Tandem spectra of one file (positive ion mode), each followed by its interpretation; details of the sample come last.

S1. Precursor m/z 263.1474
(85.972, 5); (95.062, 4); (97.103, 10) (C7H13+); (107.086, 5) (C8H11+); (108.095, 5); (113.068, 5); (125.095, 29) (C8H13O+); (126.101, 10); (136.086, 4); (138.960, 6); (143.103, 8); (149.076, 6); (153.093, 8); (156.107, 5); (171.101, 29) (C9H15O3+); (172.103, 10); (173.057, 5); (177.083, 5); (189.112, 21) (C9H17O4+); (190.065, 5); (205.091, 9); (207.010, 6); (209.123, 7); (221.081, 5); (221.975, 4); (227.128, 80) (C12H19O4+); (227.162, 5); (228.132, 16); (228.156, 5); (241.092, 4); (243.120, 5); (245.139, 100) (C12H21O5+); (246.141, 22); (247.100, 5); (247.147, 8); (247.766, 5)
ID: C12H23O6+; most likely C12H22O6 as [M+H]+. No structure assigned. Class: Hydroxy acids and derivatives. Estimated probability 0.95. Elutes at 3.1 min.

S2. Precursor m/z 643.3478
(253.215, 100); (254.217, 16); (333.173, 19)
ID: The ion is C28H60NaO10S2+. Estimated probability 0.96. Elutes at 5.4 min.
Chance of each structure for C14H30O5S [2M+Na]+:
C12-ae1s (tentative), CCCCCCCCCCCCOCCOS(=O)(=O)O 0.30
other 0.70

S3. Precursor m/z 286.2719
(85.083, 10); (95.083, 6); (96.081, 8) (C6H10N+); (103.069, 7); (113.057, 8); (117.049, 9); (131.071, 5); (149.130, 8); (197.132, 7); (197.189, 7) (C13H25O+); (212.005, 10); (213.157, 6); (227.153, 6); (238.257, 21); (239.245, 6); (240.228, 7); (242.234, 6); (250.244, 6); (251.234, 15); (252.140, 4); (254.235, 8); (254.255, 16); (267.234, 7); (268.055, 10); (268.263, 100) (C17H34NO+); (268.769, 6); (269.265, 27); (269.909, 4); (270.170, 4); (270.266, 5)
ID: The ion is C17H36NO2+. Estimated probability 0.97. Elutes at 5.4 min.

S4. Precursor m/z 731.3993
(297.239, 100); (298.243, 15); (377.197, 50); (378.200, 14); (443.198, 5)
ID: The ion is C32H68NaO12S2+. Class: Organic sulfuric acids and derivatives. Estimated probability 0.95. Elutes at 5.6 min.

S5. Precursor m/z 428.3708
(309.278, 100) (C20H37O2+); (310.289, 20); (310.306, 23); (311.285, 6); (311.309, 5); (428.376, 62) (C25H50NO4+ (precursor))
ID: The ion is C25H50NO4+. Estimated probability 0.98. Elutes at 6.4 min.
Chance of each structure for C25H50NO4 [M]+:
CCCCCCCCC=CCCCCCCCC(=O)OCC[N+](C)(CCO)CCO 0.20
other 0.80

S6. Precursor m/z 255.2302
(81.069, 8) (C6H9+); (83.084, 9) (C6H11+); (85.101, 20) (C6H13+); (95.083, 16); (97.062, 18); (97.101, 41) (C7H13+); (99.118, 13) (C7H15+); (107.084, 25) (C8H11+); (109.100, 9) (C8H13+); (111.079, 11) (C7H11O+); (111.120, 10); (115.075, 15) (C6H11O2+); (121.102, 21) (C9H13+); (123.116, 20) (C9H15+); (125.098, 13); (127.148, 16) (C9H19+); (129.089, 9); (135.115, 26) (C10H15+); (137.131, 9) (C10H17+); (139.112, 14) (C9H15O+); (141.130, 8); (143.106, 20) (C8H15O2+); (149.132, 16); (153.127, 19) (C10H17O+); (157.125, 23); (163.145, 10); (167.141, 22); (171.135, 13); (181.155, 32); (185.153, 11) (C11H21O2+); (199.168, 19) (C12H23O2+); (219.210, 71) (C16H27+); (220.216, 22); (237.222, 100) (C16H29O+); (238.228, 28); (255.231, 70) (C16H31O2+ (precursor))
ID: The ion is C16H31O2+. Estimated probability 1.00. Elutes at 7.4 min.

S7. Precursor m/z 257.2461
(83.049, 2) (C5H7O+); (85.100, 6) (C6H13+); (86.101, 2); (89.059, 7); (90.063, 2); (97.067, 2) (C6H9O+); (97.099, 7); (99.116, 2) (C7H15+); (101.058, 6) (C5H9O2+); (103.076, 6) (C5H11O2+); (104.076, 2); (107.085, 3) (C8H11+); (109.103, 2) (C8H13+); (110.104, 2); (111.080, 3) (C7H11O+); (117.091, 4) (C6H13O2+); (118.104, 2); (121.097, 2); (123.118, 2) (C9H15+); (125.091, 2); (129.094, 2); (135.116, 4) (C10H15+); (137.133, 2) (C10H17+); (139.111, 3) (C9H15O+); (145.119, 2); (149.132, 4); (167.142, 4); (172.140, 2); (173.153, 4) (C10H21O2+); (177.167, 2); (195.174, 2) (C13H23O+); (205.178, 2); (219.207, 2); (237.214, 2); (239.232, 2); (257.249, 100) (C16H33O2+ (precursor))
ID: The ion is C16H33O2+. Class: Fatty Acyls. Estimated probability 0.95. Elutes at 7.8 min.
Chance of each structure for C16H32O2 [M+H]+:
Methyl pentadecanoate, CCCCCCCCCCCCCCC(=O)OC 0.24
Palmitic acid, CCCCCCCCCCCCCCCC(=O)O 0.03
other 0.73

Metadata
Organism: Homo sapiens
Acquired on: maXis
Study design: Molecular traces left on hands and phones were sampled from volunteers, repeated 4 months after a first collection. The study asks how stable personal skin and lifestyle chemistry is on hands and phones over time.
Sample: time: 4 months after first collection (Time2); material: hand skin swab; method: maXis Impact, ESI positive; extract: ethanol-water (1:1)
Data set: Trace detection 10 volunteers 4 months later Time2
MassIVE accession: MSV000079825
